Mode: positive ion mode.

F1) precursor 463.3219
peak(81.0706, 45) [C6H9+]
peak(93.0705, 58) [C7H9+]
peak(95.0862, 100) [C7H11+]
peak(105.0704, 42) [C8H9+]
peak(107.0861, 76) [C8H11+]
peak(109.1017, 31) [C8H13+]
peak(119.0860, 45) [C9H11+]
peak(121.1017, 51) [C9H13+]
peak(125.0602, 33) [C7H9O2+]
peak(131.0859, 39) [C10H11+]
peak(133.1016, 51) [C10H13+]
peak(143.0859, 27) [C11H11+]
peak(145.1015, 67) [C11H13+]
peak(147.1171, 39) [C11H15+]
peak(157.1016, 35) [C12H13+]
peak(159.1172, 55) [C12H15+]
peak(171.1172, 48) [C13H15+]
peak(173.1331, 36) [C13H17+]
peak(183.1173, 38) [C14H15+]
peak(185.1330, 57) [C14H17+]
peak(195.1173, 29) [C15H15+]
peak(197.1330, 48) [C15H17+]
peak(199.1487, 34) [C15H19+]
peak(209.1330, 29) [C16H17+]
peak(211.1487, 44) [C16H19+]
peak(325.2168, 30) [C22H29O2+ loss of C9H14O]
peak(445.3109, 57) [C31H41O2+ loss of H2O]
peak(463.3219, 49) [C31H43O3+ (precursor)]
Annotation: Best ion formula, uncertain: C31H43O3+. (p = 0.81). tR 951 s.

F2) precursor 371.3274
peak(73.0477, 4)
peak(84.0816, 100) [C5H10N+]
peak(91.0581, 7)
peak(129.1026, 3)
peak(130.0868, 12) [C6H12NO2+]
peak(147.1131, 6) [C6H15N2O2+]
peak(268.2646, 2)
peak(285.0105, 5)
peak(308.2956, 13) [C20H38NO+ loss of CH5NO2]
peak(355.0710, 4)
peak(371.3278, 29) [C21H43N2O3+ (precursor)]
Annotation: The ion is C21H43N2O3+. Likely class: Carboxylic acids and derivatives. (p = 1.00). tR 953 s.

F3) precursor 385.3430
peak(54.9017, 3)
peak(57.0709, 4) [C4H9+]
peak(70.0660, 25)
peak(78.0264, 3)
peak(84.0815, 100) [C5H10N+]
peak(85.0789, 3)
peak(88.8914, 3)
peak(112.0763, 43) [C6H10NO+]
peak(115.0876, 3)
peak(129.1028, 69) [C6H13N2O+]
peak(130.0868, 48) [C6H12NO2+]
peak(147.1131, 27) [C6H15N2O2+]
peak(167.9610, 4)
peak(175.1084, 30)
peak(212.8876, 3)
peak(285.7036, 3)
peak(294.0789, 3)
peak(300.1482, 4)
peak(385.3434, 55) [C22H45N2O3+ (precursor)]
Annotation: [M+H]+ of C22H44N2O3. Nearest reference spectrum Lys-C16:0, CCCCCCCCCCCCCCCC(=O)NC(CCCCN)C(=O)O; the fit is partial, so an isomer is as likely. Could also be CCCCCCCCCCCCCCCC(=O)NCCCCC(N)C(=O)O. Compound class: Organic acids and derivatives / Carboxylic acids and derivatives. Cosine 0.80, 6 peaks. tR 955 s.

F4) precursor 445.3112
peak(81.0707, 16) [C6H9+]
peak(93.0706, 34) [C7H9+]
peak(95.0862, 41) [C7H11+]
peak(105.0705, 29) [C8H9+]
peak(107.0862, 47) [C8H11+]
peak(109.1018, 25) [C8H13+]
peak(119.0861, 33) [C9H11+]
peak(121.1018, 30) [C9H13+]
peak(125.0603, 24) [C7H9O2+]
peak(131.0860, 19) [C10H11+]
peak(133.1017, 25) [C10H13+]
peak(135.1172, 19) [C10H15+]
peak(145.1016, 34) [C11H13+]
peak(147.1172, 21) [C11H15+]
peak(157.1017, 19) [C12H13+]
peak(159.1173, 34) [C12H15+]
peak(171.1174, 21) [C13H15+]
peak(183.1176, 25) [C14H15+]
peak(185.1330, 19) [C14H17+]
peak(195.1174, 18) [C15H15+]
peak(197.1330, 24) [C15H17+]
peak(199.1490, 17) [C15H19+]
peak(209.1331, 20) [C16H17+]
peak(211.1487, 16) [C16H19+]
peak(223.1485, 22) [C17H19+]
peak(235.1487, 16) [C18H19+]
peak(237.1645, 16) [C18H21+]
peak(445.3114, 100) [C31H41O2+ (precursor)]
Annotation: Best ion formula, uncertain: C31H41O2+. (p = 0.55). tR 955 s.

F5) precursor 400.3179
peak(55.0552, 2)
peak(57.0708, 5) [C4H9+]
peak(69.0707, 7) [C5H9+]
peak(70.0660, 26) [C4H8N+]
peak(71.0864, 4) [C5H11+]
peak(81.0706, 6) [C6H9+]
peak(83.0863, 5) [C6H11+]
peak(85.1019, 3)
peak(95.0863, 9) [C7H11+]
peak(97.1020, 6) [C7H13+]
peak(109.1018, 5) [C8H13+]
peak(111.1175, 4) [C8H15+]
peak(113.0715, 34) [C5H9N2O+]
peak(114.0556, 10) [C5H8NO2+]
peak(115.0872, 15) [C5H11N2O+]
peak(123.1174, 4) [C9H15+]
peak(125.1330, 2)
peak(137.1328, 2)
peak(141.0664, 2)
peak(159.0769, 100) [C6H11N2O3+]
peak(224.2380, 2)
peak(242.2490, 3)
peak(339.3017, 2)
peak(365.2809, 2)
peak(383.2917, 21) [C21H39N2O4+ loss of NH3]
Annotation: Likely formula C21H41N3O4 ([M+H]+, ion C21H42N3O4+). Likely class: Carboxylic acids and derivatives. (p = 0.98). tR 958 s.

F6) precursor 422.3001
peak(60.0145, 1)
peak(125.1023, 1)
peak(137.0687, 2) [C5H10N2NaO+]
peak(138.0529, 2) [C5H9NNaO2+]
peak(143.1863, 1)
peak(152.0802, 9) [C5H11N3NaO+]
peak(153.0640, 4) [C5H10N2NaO2+]
peak(155.0105, 2)
peak(165.1076, 1)
peak(176.0540, 1)
peak(181.0587, 2) [C6H10N2NaO3+]
peak(189.9436, 1)
peak(198.0855, 15) [C6H13N3NaO3+]
peak(212.1395, 1)
peak(234.8641, 1)
peak(268.2644, 1)
peak(324.6889, 1)
peak(379.2943, 2) [C20H40N2NaO3+ loss of HNCO]
peak(405.2734, 17) [C21H38N2NaO4+ loss of NH3]
peak(405.7750, 1)
peak(422.3000, 100) [C21H41N3NaO4+ (precursor)]
Annotation: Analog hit: 3-hydroxytetradecanoyl citrulline | CCCCCCCCCCCC(O)CC(=O)NC(CCCNC(N)=O)C(=O)O | [M+Na]+ | delta -1.9793 | +CH2 -O. Likely C21H41N3O4, observed as [M+Na]+. The formula is firmer than the structure. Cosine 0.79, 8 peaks. tR 958 s.

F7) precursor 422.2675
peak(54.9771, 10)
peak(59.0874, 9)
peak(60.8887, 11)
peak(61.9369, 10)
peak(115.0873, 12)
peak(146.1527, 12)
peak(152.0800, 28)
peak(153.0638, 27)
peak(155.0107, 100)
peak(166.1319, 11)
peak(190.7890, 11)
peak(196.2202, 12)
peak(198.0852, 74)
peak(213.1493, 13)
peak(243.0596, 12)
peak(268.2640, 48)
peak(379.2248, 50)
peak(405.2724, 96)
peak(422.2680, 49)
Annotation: Not annotated. tR 959 s.

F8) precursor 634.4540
peak(57.0708, 12) [C4H9+ (*CCCC)]
peak(71.0864, 31) [C5H11+ (*CCCCC)]
peak(85.1020, 15) [C6H13+ (*CCCCCC)]
peak(87.0447, 18) [C4H7O2+]
peak(89.0604, 100) [C4H9O2+ (*CCOCCO)]
peak(89.8624, 3)
peak(121.0654, 16) [C8H9O+]
peak(131.0705, 6) [C6H11O3+]
peak(133.0863, 59) [C6H13O3+ (*CCOCCOCCO)]
peak(135.0811, 3) [C9H11O+]
peak(147.0808, 5) [C10H11O+]
peak(163.1117, 3) [C11H15O+]
peak(165.0916, 13) [C10H13O2+]
peak(165.9309, 3)
peak(175.0967, 4) [C8H15O4+]
peak(177.1127, 21) [C8H17O4+ (*CCOCCOCCOCCO)]
peak(201.7822, 3)
peak(209.1187, 3) [C12H17O3+]
peak(225.8790, 3)
peak(247.2059, 30) [C17H27O+ (*CCOc1ccc(CCCCCCCCC)cc1)]
peak(285.9461, 4)
peak(291.2326, 33) [C19H31O2+ (*CCOCCOc1ccc(CCCCCCCCC)cc1)]
peak(307.9344, 3)
peak(335.2589, 3) [C21H35O3+ (*CCOCCOCCOc1ccc(CCCCCCCCC)cc1)]
peak(462.2890, 4)
peak(617.4264, 13) [C33H61O10+ loss of NH3]
peak(621.5502, 4)
peak(634.4545, 4) [C33H64NO10+ (precursor)]
Annotation: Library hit: Nonoxynol-9; C33H60O10; [M+NH4]+; CCCCCCCCCc1ccc(OCCOCCOCCOCCOCCOCCOCCOCCOCCO)cc1. Class: Phenol ethers. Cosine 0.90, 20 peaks. tR 960 s.

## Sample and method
Organism or sample type: Bacillus amyloliquefaciens
Instrument: Q Exactive
Preparation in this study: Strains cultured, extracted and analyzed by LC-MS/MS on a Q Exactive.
Strain: GZYCT-4
Dataset: Tiny Earth JGI strains Batch 1
Tags: Tiny Earth, JGI, Antibiotic Discovery
Repository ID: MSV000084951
